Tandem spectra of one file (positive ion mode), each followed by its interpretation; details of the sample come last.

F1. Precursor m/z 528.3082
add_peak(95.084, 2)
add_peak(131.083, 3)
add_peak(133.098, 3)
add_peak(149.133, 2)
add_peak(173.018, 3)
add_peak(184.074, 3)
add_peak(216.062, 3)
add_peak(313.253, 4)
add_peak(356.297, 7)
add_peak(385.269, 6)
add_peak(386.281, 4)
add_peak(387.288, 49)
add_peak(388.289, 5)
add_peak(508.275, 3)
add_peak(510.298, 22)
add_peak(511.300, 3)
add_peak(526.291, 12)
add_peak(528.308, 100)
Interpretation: The ion is C27H47NO7P+. Likely class: Glycerophospholipids. (p = 0.99). Observed at 502 s.
Fragment ions: 95.084 = C7H11+ | 149.133 = C11H17+ | 216.062 = C5H15NO6P+ | 313.253 = C22H33O+ | 356.297 = C24H38NO+ | 385.269 = C18H42O6P+ | 386.281 = C21H41NO3P+ | 387.288 = C25H39O3+ | 510.298 = C27H45NO6P+ (H2O lost) | 528.308 = C27H47NO7P+ (precursor)

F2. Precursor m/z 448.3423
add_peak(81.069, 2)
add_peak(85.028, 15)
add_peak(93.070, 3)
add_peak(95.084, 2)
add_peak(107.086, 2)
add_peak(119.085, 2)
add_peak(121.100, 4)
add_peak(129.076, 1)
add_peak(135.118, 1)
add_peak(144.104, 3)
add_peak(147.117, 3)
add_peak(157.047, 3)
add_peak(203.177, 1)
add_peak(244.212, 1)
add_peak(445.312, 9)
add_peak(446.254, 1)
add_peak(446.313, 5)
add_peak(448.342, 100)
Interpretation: The ion is C27H46NO4+. (p = 0.96). Observed at 511 s.
Fragment ions: 81.069 = C6H9+ | 85.028 = C4H5O2+ | 93.070 = C7H9+ | 95.084 = C7H11+ | 107.086 = C8H11+ | 119.085 = C9H11+ | 121.100 = C9H13+ | 147.117 = C11H15+ | 448.342 = C27H46NO4+ (precursor)

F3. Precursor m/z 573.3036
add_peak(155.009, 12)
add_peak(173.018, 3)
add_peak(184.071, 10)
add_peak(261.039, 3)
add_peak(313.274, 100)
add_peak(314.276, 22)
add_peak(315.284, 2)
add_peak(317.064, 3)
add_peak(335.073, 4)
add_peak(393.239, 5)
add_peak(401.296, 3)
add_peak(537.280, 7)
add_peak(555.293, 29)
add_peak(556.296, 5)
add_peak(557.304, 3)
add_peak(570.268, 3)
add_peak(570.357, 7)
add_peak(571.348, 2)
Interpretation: Lipid LPI 16:0 (C25H49O12P, [M+H]+); chains and positions are not fixed. (p = 0.94). Observed at 511 s.
Fragment ions: 155.009 = C3H8O5P+ | 313.274 = C19H37O3+ | 335.073 = C9H20O11P+ | 393.239 = C19H38O6P+ | 537.280 = C25H46O10P+ (2 H2O lost) | 555.293 = C25H48O11P+ (H2O lost)

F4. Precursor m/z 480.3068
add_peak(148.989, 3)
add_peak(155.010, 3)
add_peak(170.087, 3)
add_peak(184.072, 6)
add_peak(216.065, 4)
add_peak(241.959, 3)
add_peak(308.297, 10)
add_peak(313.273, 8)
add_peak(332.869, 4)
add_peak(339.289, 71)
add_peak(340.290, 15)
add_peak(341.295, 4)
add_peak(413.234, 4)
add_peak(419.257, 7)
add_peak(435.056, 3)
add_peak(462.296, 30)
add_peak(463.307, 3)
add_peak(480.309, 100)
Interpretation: The ion is C23H47NO7P+. Likely class: Glycerophospholipids. (p = 1.00). Observed at 515 s.
Fragment ions: 184.072 = C5H15NO4P+ | 308.297 = C20H38NO+ | 313.273 = C19H37O3+ | 339.289 = C21H39O3+ | 419.257 = C21H40O6P+ (C2H7NO lost) | 462.296 = C23H45NO6P+ (H2O lost) | 480.309 = C23H47NO7P+ (precursor)

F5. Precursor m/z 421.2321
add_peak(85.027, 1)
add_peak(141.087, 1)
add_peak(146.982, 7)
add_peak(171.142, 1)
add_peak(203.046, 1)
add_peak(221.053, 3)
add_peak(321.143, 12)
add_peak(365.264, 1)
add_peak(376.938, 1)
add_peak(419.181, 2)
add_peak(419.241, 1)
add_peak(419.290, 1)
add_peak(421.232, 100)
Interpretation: C18H39NaO7P+; most likely C18H39O7P as [M+Na]+. No structure assigned. Likely class: Organic phosphoric acids and derivatives. (p = 0.97). Observed at 529 s.
Fragment ions: 85.027 = C2H6NaO2+ | 141.087 = C6H14NaO2+ | 146.982 = C2H5NaO4P+ | 221.053 = C6H15NaO5P+ | 321.143 = C12H27NaO6P+ | 421.232 = C18H39NaO7P+ (precursor)

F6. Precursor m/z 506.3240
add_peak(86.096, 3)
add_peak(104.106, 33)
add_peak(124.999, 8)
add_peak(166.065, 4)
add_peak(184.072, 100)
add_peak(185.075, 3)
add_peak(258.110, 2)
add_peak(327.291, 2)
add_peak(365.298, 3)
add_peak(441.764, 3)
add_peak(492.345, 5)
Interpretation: Level 3: LPC 17:2 | C25H48NO7P | [M+H]+. The chain is known only by its carbons and double bonds. Observed at 531 s.
Fragment ions: 104.106 = C5H14NO+ | 124.999 = C2H6O4P+ | 184.072 = C5H15NO4P+

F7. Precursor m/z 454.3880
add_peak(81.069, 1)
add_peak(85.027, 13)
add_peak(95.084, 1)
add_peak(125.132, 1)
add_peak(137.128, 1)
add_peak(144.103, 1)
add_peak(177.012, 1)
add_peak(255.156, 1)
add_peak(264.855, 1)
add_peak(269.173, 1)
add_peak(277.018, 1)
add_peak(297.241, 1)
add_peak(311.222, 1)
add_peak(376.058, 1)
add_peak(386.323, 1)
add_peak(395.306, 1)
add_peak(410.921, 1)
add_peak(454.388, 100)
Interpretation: The ion is C27H52NO4+. Likely class: Fatty Acyls. (p = 0.97). Observed at 581 s.
Fragment ions: 81.069 = C6H9+ | 85.027 = C4H5O2+ | 95.084 = C7H11+ | 125.132 = C9H17+ | 269.173 = C15H25O4+ | 297.241 = C18H33O3+ | 311.222 = C18H31O4+ | 386.323 = C22H44NO4+ (C5H8 lost) | 454.388 = C27H52NO4+ (precursor)

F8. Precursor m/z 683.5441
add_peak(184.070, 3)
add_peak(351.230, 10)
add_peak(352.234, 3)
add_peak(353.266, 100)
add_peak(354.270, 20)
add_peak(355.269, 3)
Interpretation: The ion is C38H76NaO8+. (p = 0.95). Observed at 617 s.

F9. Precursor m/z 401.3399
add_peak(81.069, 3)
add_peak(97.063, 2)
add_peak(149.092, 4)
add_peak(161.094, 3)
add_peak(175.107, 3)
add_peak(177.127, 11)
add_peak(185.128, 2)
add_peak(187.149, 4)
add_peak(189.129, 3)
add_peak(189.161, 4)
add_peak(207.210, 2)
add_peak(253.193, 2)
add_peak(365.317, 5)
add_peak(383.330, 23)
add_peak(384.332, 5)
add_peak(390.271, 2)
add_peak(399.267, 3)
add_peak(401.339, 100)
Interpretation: The ion is C27H45O2+. Likely class: Steroids and steroid derivatives. (p = 1.00). Observed at 683 s.
Ranked candidates for C27H44O2 [M+H]+: alfacalcidol, C=C1C(=CC=C2CCCC3(C)C2CCC3C(C)CCCC(C)C)CC(O)CC1O: 10% | something else: 90%
Fragment ions: 81.069 = C6H9+ | 177.127 = C12H17O+ | 187.149 = C14H19+ | 207.210 = C15H27+ | 365.317 = C27H41+ (2 H2O lost) | 383.330 = C27H43O+ (H2O lost) | 401.339 = C27H45O2+ (precursor)

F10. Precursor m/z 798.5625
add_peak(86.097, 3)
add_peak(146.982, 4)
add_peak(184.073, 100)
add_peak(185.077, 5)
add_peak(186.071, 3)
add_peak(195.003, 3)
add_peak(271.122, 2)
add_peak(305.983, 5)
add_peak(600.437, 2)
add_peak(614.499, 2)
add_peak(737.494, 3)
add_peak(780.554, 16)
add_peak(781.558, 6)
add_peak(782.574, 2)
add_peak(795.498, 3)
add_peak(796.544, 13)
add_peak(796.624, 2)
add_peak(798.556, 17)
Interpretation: Lipid PC 36:4;O (C44H80NO9P, [M+H]+); chains and positions are not fixed. (p = 0.90). Observed at 707 s.
Fragment ions: 184.073 = C5H15NO4P+ | 780.554 = C44H79NO8P+ (H2O lost) | 798.556 = C44H81NO9P+ (precursor)

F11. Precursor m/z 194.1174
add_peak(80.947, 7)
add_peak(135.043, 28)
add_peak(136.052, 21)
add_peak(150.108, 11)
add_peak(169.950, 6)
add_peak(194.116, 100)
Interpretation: The ion is C11H16NO2+. (p = 0.99). Observed at 714 s.
Fragment ions: 135.043 = C8H7O2+ (C3H9N lost) | 194.116 = C11H16NO2+ (precursor)

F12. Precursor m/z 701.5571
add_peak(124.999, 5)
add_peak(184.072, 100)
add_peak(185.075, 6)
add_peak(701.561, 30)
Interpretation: Lipid SM 34:2;O2 (C39H77N2O6P, [M+H]+); chains and positions are not fixed. (p = 0.99). Observed at 721 s.
Fragment ions: 184.072 = C5H15NO4P+ | 701.561 = C39H78N2O6P+ (precursor)

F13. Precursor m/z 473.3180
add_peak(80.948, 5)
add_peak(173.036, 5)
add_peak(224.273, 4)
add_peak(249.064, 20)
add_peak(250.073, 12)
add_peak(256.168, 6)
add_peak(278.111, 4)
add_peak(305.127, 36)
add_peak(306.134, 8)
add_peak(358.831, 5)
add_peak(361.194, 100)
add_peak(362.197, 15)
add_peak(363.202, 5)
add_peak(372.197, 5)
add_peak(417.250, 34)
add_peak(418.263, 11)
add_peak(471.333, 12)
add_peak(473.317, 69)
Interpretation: C29H46O3P+; most likely C29H45O3P as [M+H]+. No structure assigned. Likely class: Benzene and substituted derivatives. (p = 0.90). Observed at 722 s.
Ranked candidates for C29H45O3P [M+H]+: CC(C)(C)c1ccc(OP(C)(=O)Oc2ccc(C(C)(C)C)cc2C(C)(C)C)c(C(C)(C)C)c1: 25% | bis(2,4-ditert-butylphenyl) methyl phosphite, COP(Oc1ccc(C(C)(C)C)cc1C(C)(C)C)Oc1ccc(C(C)(C)C)cc1C(C)(C)C: 14% | Cc1cc(C(C)(C)C)c(OP(O)Oc2ccc(C(C)(C)C)cc2C(C)(C)C)c(C(C)(C)C)c1: 11% | something else: 50%
Fragment ions: 173.036 = C7H10O3P+ | 305.127 = C17H22O3P+ | 361.194 = C21H30O3P+ | 473.317 = C29H46O3P+ (precursor)

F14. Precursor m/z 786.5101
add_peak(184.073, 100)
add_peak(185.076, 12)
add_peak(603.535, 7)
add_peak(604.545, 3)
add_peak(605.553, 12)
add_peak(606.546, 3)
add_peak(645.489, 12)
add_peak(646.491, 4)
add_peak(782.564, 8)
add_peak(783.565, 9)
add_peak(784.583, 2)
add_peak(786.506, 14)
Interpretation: The ion is C45H73NO8P+. Likely class: Glycerophospholipids. (p = 0.97). Observed at 725 s.
Fragment ions: 184.073 = C5H15NO4P+ | 645.489 = C43H65O4+ | 786.506 = C45H73NO8P+ (precursor)

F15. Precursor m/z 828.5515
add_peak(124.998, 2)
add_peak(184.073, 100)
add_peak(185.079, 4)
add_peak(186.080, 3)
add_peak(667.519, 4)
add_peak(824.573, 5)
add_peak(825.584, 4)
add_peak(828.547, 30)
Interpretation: phosphatidylcholine; PC 40:9; C48H78NO8P; [M+H]+. Sum composition; the individual chains are not resolved. Observed at 737 s.
Fragment ions: 184.073 = C5H15NO4P+ | 828.547 = C48H79NO8P+ (precursor)

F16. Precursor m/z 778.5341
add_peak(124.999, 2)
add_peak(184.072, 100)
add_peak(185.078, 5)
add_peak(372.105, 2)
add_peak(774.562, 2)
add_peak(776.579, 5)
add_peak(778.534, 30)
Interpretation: Lipid: PC 36:6 (C44H76NO8P, [M+H]+). Observed at 737 s.
Fragment ions: 184.072 = C5H15NO4P+ | 778.534 = C44H77NO8P+ (precursor)

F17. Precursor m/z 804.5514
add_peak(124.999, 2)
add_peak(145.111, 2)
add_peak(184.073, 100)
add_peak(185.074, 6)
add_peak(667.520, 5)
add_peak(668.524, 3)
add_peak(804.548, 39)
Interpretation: Level 3: PC 38:7 | C46H78NO8P | [M+H]+. Sum composition; the individual chains are not resolved. Observed at 745 s.
Fragment ions: 184.073 = C5H15NO4P+ | 804.548 = C46H79NO8P+ (precursor)

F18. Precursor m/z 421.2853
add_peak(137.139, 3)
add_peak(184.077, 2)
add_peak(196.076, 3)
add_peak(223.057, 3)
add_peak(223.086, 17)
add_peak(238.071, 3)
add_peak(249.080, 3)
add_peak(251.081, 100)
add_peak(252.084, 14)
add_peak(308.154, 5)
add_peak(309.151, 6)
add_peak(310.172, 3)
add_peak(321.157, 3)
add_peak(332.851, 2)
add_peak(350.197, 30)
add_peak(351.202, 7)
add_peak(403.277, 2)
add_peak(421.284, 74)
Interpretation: C27H37N2O2+; most likely C27H36N2O2 as [M+H]+. No structure assigned. Likely class: Anthracenes. (p = 0.95). Observed at 750 s.
Ranked candidates for C27H36N2O2 [M+H]+: CCCCCCCCNc1ccc(NCCCCC)c2c1C(=O)c1ccccc1C2=O (in silico): 12% | 1-(2-ethylhexylamino)-4-(pentylamino)anthracene-9,10-dione, CCCCCNc1ccc(NCC(CC)CCCC)c2c1C(=O)c1ccccc1C2=O: 9% | something else: 79%
Fragment ions: 223.086 = C14H11N2O+ | 251.081 = C15H11N2O2+ | 421.284 = C27H37N2O2+ (precursor)

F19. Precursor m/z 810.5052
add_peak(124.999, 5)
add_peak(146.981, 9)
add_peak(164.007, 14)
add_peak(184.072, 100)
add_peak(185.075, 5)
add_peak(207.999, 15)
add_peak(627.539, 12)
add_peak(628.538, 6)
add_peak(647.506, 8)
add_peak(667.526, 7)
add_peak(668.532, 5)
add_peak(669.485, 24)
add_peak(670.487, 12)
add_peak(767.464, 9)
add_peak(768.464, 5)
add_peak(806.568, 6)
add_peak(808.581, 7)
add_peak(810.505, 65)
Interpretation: The ion is C45H74NNaO8P+. Likely class: Glycerophospholipids. (p = 0.95). Observed at 752 s.
Fragment ions: 146.981 = C2H5NaO4P+ | 164.007 = C2H8NNaO4P+ | 647.506 = C43H67O4+ | 767.464 = C43H69NaO8P+ (C2H5N lost) | 810.505 = C45H74NNaO8P+ (precursor)

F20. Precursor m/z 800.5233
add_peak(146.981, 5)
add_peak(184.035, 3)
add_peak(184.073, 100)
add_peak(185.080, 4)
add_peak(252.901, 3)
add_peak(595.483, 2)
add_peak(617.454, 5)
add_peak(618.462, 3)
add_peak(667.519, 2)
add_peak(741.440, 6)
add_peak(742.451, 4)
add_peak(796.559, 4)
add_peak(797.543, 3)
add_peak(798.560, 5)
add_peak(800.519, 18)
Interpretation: The ion is C44H76NNaO8P+. Likely class: Glycerophospholipids. (p = 0.98). Observed at 753 s.
Fragment ions: 146.981 = C2H5NaO4P+ | 741.440 = C41H67NaO8P+ (C3H9N lost) | 800.519 = C44H76NNaO8P+ (precursor)

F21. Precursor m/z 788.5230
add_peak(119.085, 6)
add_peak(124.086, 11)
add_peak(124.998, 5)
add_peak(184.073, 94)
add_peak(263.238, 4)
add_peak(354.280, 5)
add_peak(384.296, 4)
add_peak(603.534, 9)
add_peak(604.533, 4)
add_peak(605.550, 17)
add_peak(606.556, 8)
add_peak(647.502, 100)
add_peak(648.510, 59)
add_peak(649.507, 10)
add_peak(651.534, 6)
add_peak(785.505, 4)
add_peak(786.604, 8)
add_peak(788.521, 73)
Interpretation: The ion is C45H75NO8P+. Likely class: Glycerophospholipids. (p = 1.00). Observed at 753 s.
Fragment ions: 119.085 = C9H11+ | 184.073 = C5H15NO4P+ | 263.238 = C18H31O+ | 354.280 = C24H36NO+ | 603.534 = C39H71O4+ | 647.502 = C43H67O4+ | 648.510 = C39H71NO4P+ | 651.534 = C43H71O4+ | 788.521 = C45H75NO8P+ (precursor)

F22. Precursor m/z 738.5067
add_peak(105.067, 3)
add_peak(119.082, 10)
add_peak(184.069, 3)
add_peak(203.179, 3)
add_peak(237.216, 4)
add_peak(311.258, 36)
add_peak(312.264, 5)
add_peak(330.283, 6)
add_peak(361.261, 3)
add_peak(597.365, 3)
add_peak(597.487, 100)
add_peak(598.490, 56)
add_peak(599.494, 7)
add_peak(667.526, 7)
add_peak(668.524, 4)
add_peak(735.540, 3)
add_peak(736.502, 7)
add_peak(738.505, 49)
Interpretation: [M+H]+ of PE 36:5, C41H72NO8P (rule-based lipid annotation). Observed at 754 s.
Fragment ions: 311.258 = C19H35O3+ | 597.487 = C39H65O4+ | 598.490 = C35H69NO4P+ | 738.505 = C41H73NO8P+ (precursor)

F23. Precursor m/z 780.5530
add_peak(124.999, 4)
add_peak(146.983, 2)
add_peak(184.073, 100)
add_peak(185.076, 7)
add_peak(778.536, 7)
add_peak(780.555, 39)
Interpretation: The ion is C42H80NNaO8P+. Likely class: Glycerophospholipids. This ion alone may not settle the call. (p = 0.90). Observed at 759 s.

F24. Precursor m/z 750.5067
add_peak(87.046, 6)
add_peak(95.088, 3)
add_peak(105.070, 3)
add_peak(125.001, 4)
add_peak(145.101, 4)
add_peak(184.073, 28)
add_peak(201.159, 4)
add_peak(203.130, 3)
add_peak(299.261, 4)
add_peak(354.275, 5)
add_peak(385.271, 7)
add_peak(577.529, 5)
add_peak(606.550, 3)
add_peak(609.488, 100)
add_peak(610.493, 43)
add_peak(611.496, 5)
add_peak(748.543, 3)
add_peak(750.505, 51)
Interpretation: The ion is C42H73NO8P+. Likely class: Glycerophospholipids. (p = 0.99). Observed at 759 s.
Fragment ions: 145.101 = C11H13+ | 184.073 = C5H15NO4P+ | 354.275 = C17H41NO4P+ | 577.529 = C41H69O+ | 609.488 = C40H65O4+ | 750.505 = C42H73NO8P+ (precursor)

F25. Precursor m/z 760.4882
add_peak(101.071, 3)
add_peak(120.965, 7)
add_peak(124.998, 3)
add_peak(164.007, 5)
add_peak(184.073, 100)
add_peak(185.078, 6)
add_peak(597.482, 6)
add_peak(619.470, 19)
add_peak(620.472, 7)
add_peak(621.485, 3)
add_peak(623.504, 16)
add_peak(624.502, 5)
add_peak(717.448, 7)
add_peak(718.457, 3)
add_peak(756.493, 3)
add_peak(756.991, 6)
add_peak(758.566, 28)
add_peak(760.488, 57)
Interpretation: The ion is C41H72NNaO8P+. Likely class: Glycerophospholipids. (p = 0.98). Observed at 766 s.
Fragment ions: 164.007 = C2H8NNaO4P+ | 624.502 = C40H66NO4+ | 717.448 = C39H67NaO8P+ (C2H5N lost) | 760.488 = C41H72NNaO8P+ (precursor)

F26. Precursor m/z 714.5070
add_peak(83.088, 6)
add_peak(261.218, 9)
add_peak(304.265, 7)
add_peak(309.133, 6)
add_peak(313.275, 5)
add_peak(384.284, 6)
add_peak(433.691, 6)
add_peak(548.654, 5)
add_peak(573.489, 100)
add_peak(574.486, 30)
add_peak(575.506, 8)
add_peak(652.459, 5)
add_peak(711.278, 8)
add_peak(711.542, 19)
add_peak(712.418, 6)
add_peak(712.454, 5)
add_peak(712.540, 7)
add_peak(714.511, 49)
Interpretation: PE 34:3, C39H72NO8P, [M+H]+; phosphatidylethanolamine by its class-specific fragments. Observed at 777 s.
Fragment ions: 304.265 = C20H34NO+ | 313.275 = C19H37O3+ | 573.489 = C37H65O4+ | 575.506 = C37H67O4+ | 714.511 = C39H73NO8P+ (precursor)

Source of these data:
Sample origin: Mus musculus
Mass spectrometer: maXis
Study: CalTech murine model autism study
Keywords: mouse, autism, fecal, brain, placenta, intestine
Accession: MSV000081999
